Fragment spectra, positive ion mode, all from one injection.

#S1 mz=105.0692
Dominant: 51.0230 [C4H3+ (C4H6 lost)] | Minor: 52.0253 77.0385 [C6H5+ (C2H4 lost)] 63.0221 [C5H3+ (C3H6 lost)] 50.0158 | Trace: 99.9272 79.0549 65.0396
Result: Composition C8H9+; not identified further. Elutes at 37 s.

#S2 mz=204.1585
Dominant: 85.0284 [C4H5O2+] 71.0491 [C4H7O+] | Major: 57.0321 [C3H5O+] | Minor: 58.9937 108.0644 [C3H10NO3+ (C7H12 lost)] 71.9296 53.0367 99.0404 71.0692 60.0801 [C3H10N+] | Trace: 57.0673 144.0792 62.9258 75.0420
Result: Composition C10H22NO3+; not identified further. Elutes at 34 s.

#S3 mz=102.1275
Dominant: 58.0644 [C3H8N+ (C3H8 lost)] | Minor: 51.0230 72.9363 67.9342 62.9889
Result: Ion C6H16N+, likely [M+H]+ of C6H15N; structure open. Class: Organonitrogen compounds. Elutes at 35 s.
Candidates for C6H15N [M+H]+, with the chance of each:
Triethylamine, CCN(CC)CC 0.30
Dipropylamine, CCCNCCC 0.12
1,3-Dimethylbutylamine, CC(C)CC(C)N 0.11
N,N-dimethylbutylamine, CCCCN(C)C 0.08
other 0.39

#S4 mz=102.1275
Dominant: 58.0652 [C3H8N+ (C3H8 lost)] | Major: 51.0229 | Minor: 62.9892 | Trace: 56.9607
Result: Ion C6H16N+, likely [M+H]+ of C6H15N; structure open. Class: Organonitrogen compounds. Elutes at 50 s.
Candidates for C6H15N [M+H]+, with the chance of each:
Triethylamine, CCN(CC)CC 0.30
1,3-Dimethylbutylamine, CC(C)CC(C)N 0.11
4-methylpentan-1-amine, CC(C)CCCN 0.09
N,N-dimethylbutylamine, CCCCN(C)C 0.07
hexylamine, CCCCCCN 0.06
other 0.37

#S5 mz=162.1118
Dominant: 58.0650 [C3H8N+] | Major: 60.0798 [C3H10N+] | Minor: 61.0262 80.0475 55.0268 57.0333 [C3H5O+] 79.0203 92.0552 93.0530 149.0656 84.9587 | Trace: 59.0704 123.0640 91.0594
Result: Composition C7H16NO3+; not identified further. Elutes at 19 s.

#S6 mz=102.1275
Dominant: 58.0655 [C3H8N+ (C3H8 lost)] | Minor: 51.0231 79.0519 | Trace: 56.0514 58.9187
Result: Ion C6H16N+, likely [M+H]+ of C6H15N; structure open. Class: Organonitrogen compounds. Elutes at 73 s.
Candidates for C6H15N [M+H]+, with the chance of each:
Triethylamine, CCN(CC)CC 0.26
1,3-Dimethylbutylamine, CC(C)CC(C)N 0.10
4-methylpentan-1-amine, CC(C)CCCN 0.08
Dipropylamine, CCCNCCC 0.08
N,N-dimethylbutylamine, CCCCN(C)C 0.07
other 0.41

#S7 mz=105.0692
Dominant: 51.0226 [C4H3+ (C4H6 lost)] | Minor: 77.0372 [C6H5+ (C2H4 lost)] 50.0159 78.0439 | Trace: 52.0270 79.0551 [C6H7+ (C2H2 lost)]
Result: Composition C8H9+; not identified further. Elutes at 36 s.

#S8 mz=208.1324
Dominant: 121.0898 | Minor: 106.0645 [C7H8N+] 120.0809 [C8H10N+ (C4H8O2 lost)] 107.0688 122.0946 77.0389 [C6H5+] 78.0343 [C5H4N+] | Trace: 180.1002 [C10H14NO2+ (C2H4 lost)] 133.0861 134.0970 91.0539 126.1268 54.0465 67.0407
Result: Composition C12H18NO2+; not identified further. Elutes at 47 s.

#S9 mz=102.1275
Dominant: 58.0643 [C3H8N+ (C3H8 lost)] | Major: 56.9369 57.0582 | Minor: 74.0158 51.0233 74.9346 87.9039 | Trace: 59.9270
Result: Ion C6H16N+, likely [M+H]+ of C6H15N; structure open. Elutes at 28 s.
Candidates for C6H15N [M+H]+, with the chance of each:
Triethylamine, CCN(CC)CC 0.30
1,3-Dimethylbutylamine, CC(C)CC(C)N 0.09
N,N-dimethylbutylamine, CCCCN(C)C 0.08
other 0.53

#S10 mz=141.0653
Dominant: 56.0498 [C3H6N+ (C3H3NO2 lost)] 54.0337 [C3H4N+ (C3H5NO2 lost)] | Major: 81.0458 [C4H5N2+ (C2H4O2 lost)] | Minor: 83.0744 82.0540 84.0804 58.0647 [C3H8N+ (C3HNO2 lost)] 83.0575 69.0395 97.0771 [C5H9N2+ (CO2 lost)] 52.0187 [C3H2N+ (C3H7NO2 lost)] | Trace: 109.0406 [C5H5N2O+ (CH4O lost)] 82.0334
Result: Ion C6H9N2O2+, likely [M+H]+ of C6H8N2O2; structure open. Elutes at 17 s.
Candidates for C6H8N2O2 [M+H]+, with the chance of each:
1,3-dimethyluracil, Cn1ccc(=O)n(C)c1=O 0.15
other 0.85

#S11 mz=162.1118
Dominant: 58.0638 [C3H8N+] | Major: 60.0818 [C3H10N+] | Minor: 61.0274 [C2H5O2+] 62.0300 55.9355 59.0708 56.0491 [C3H6N+] 67.0272 57.9346 84.9645 56.9450 55.0280 55.0166 [C3H3O+] 62.9879
Result: Composition C7H16NO3+; not identified further. Elutes at 20 s.

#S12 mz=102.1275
Dominant: 58.0660 [C3H8N+ (C3H8 lost)] | Minor: 51.0233 60.0810 [C3H10N+ (C3H6 lost)] | Trace: 59.0681 77.0420
Result: Ion C6H16N+, likely [M+H]+ of C6H15N; structure open. Class: Organonitrogen compounds. Elutes at 43 s.
Candidates, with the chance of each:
Triethylamine, CCN(CC)CC as [M+H]+ 0.40
trimethyl(propyl)azanium, CCC[N+](C)(C)C as [M]+ 0.22
N,N-dimethylbutylamine, CCCCN(C)C as [M+H]+ 0.05
diethyl(dimethyl)azanium, CC[N+](C)(C)CC as [M]+ 0.04
other 0.29

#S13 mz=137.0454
Dominant: 55.0282 [C2H3N2+ (C3H2N2O lost)] | Major: 65.0136 [C3HN2+ (C2H4N2O lost)] 60.9856 | Minor: 119.0374 78.0318 67.0268 54.0314 53.0119 [C2HN2+ (C3H4N2O lost)] 56.0303 110.0333 [C4H4N3O+ (HCN lost)] 80.0491 66.0151 94.0387 [C4H4N3+ (HNCO lost)] 94.0628
Result: Ion C5H5N4O+, likely [M+H]+ of C5H4N4O; structure open. Elutes at 24 s.
Candidates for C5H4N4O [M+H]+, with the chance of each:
Allopurinol, Oc1ncnc2n[nH]cc12 0.32
Hypoxanthine, Oc1ncnc2nc[nH]c12 0.16
other 0.52

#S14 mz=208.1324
Dominant: 121.0880 | Major: 122.0915 106.0647 [C7H8N+] | Minor: 120.0811 [C8H10N+ (C4H8O2 lost)] 180.1010 [C10H14NO2+ (C2H4 lost)] 79.0540 [C6H7+] 77.0396 [C6H5+] 162.0859 | Trace: 60.9859 93.0709 68.0514 136.1121 79.0205 107.0709
Result: Composition C12H18NO2+; not identified further. Elutes at 46 s.

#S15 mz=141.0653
Dominant: 56.0500 [C3H6N+ (C3H3NO2 lost)] 54.0323 [C3H4N+ (C3H5NO2 lost)] 58.0648 [C3H8N+ (C3HNO2 lost)] | Major: 55.0559 55.0428 82.0508 52.0169 [C3H2N+ (C3H7NO2 lost)] 62.9788 | Minor: 78.9499 96.0630 60.9488 55.9344 83.0632 62.9890
Result: Ion C6H9N2O2+, likely [M+H]+ of C6H8N2O2; structure open. Elutes at 20 s.
Candidates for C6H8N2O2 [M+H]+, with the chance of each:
1,3-dimethyluracil, Cn1ccc(=O)n(C)c1=O 0.17
gaboxadol, Oc1noc2c1CCNC2 0.07
other 0.76

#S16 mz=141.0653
Dominant: 54.0340 [C3H4N+ (C3H5NO2 lost)] 56.0484 [C3H6N+ (C3H3NO2 lost)] 55.0418 | Major: 82.0527 57.0566 83.0537 58.0644 [C3H8N+ (C3HNO2 lost)] 59.0704 | Minor: 70.0653 [C4H8N+ (C2HNO2 lost)] 95.0604 [C5H7N2+ (CH2O2 lost)] 62.9452 60.9852 | Trace: 68.0540 62.9858
Result: Ion C6H9N2O2+, likely [M+H]+ of C6H8N2O2; structure open. Elutes at 19 s.
Candidates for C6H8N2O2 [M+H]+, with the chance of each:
1,3-dimethylimidazol-1-ium-2-carboxylic acid, Cn1cc[n+](C)c1C(=O)[O-] 0.06
1,4-dimethylpyrazole-5-carboxylic acid, Cc1cnn(C)c1C(=O)O 0.04
other 0.90

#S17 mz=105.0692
Dominant: 51.0226 [C4H3+ (C4H6 lost)] | Major: 77.0362 | Minor: 79.0508 75.0223 50.0164 60.9852 53.0374 [C4H5+ (C4H4 lost)] 61.0087 76.0232 51.0451 | Trace: 55.9363 71.9991
Result: Composition C8H9+; not identified further. Elutes at 38 s.

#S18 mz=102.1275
Dominant: 58.0638 [C3H8N+ (C3H8 lost)] | Major: 77.0370 59.0673 | Minor: 63.9987 89.0414
Result: Ion C6H16N+, likely [M+H]+ of C6H15N; structure open. Class: Organonitrogen compounds. Elutes at 77 s.
Candidates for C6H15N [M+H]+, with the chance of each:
Triethylamine, CCN(CC)CC 0.25
1,3-Dimethylbutylamine, CC(C)CC(C)N 0.13
hexylamine, CCCCCCN 0.09
other 0.53

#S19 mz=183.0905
Dominant: 168.0683 115.0539 [C9H7+ (C3H4N2 lost)] | Major: 140.0483 [C10H6N+ (C2H5N lost)] | Minor: 169.0723 183.0919 [C12H11N2+ (precursor)] 141.0585 145.0607 127.0534 [C10H7+ (C2H4N2 lost)] 167.0604 [C11H7N2+ (CH4 lost)] 77.0403 114.0473 155.0731 55.0544 [C4H7+] 79.0302 [C4H3N2+]
Result: Ion C12H11N2+, likely [M+H]+ of C12H10N2; structure open. Elutes at 61 s.
Candidates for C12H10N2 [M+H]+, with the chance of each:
Harman, Cc1nccc2c1[nH]c1ccccc12 0.32
other 0.68

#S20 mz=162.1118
Dominant: 58.0652 [C3H8N+] 61.0271 [C2H5O2+] | Major: 57.9330 | Minor: 84.9593 60.0835 59.0626 116.0581 59.0710 71.0094 72.9352 77.0354 82.0398 56.9628 102.0447
Result: Composition C7H16NO3+; not identified further. Elutes at 20 s.

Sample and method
Organism listed for the study: Marine sponges, algae and tunicates
Study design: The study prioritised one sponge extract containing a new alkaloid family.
Preparation in this study: Ethanol extracts partitioned with n-BuOH, analysed by UPLC-QTOF-MS/MS (Agilent 6545); pure compounds run as authentic standards.
Extract: n-BuOH partition of EtOH extract
Material: marine sponge n-BuOH extract
Method: UPLC-QTOF MS/MS, Agilent 6545
Dataset: Marine Specimens Lab
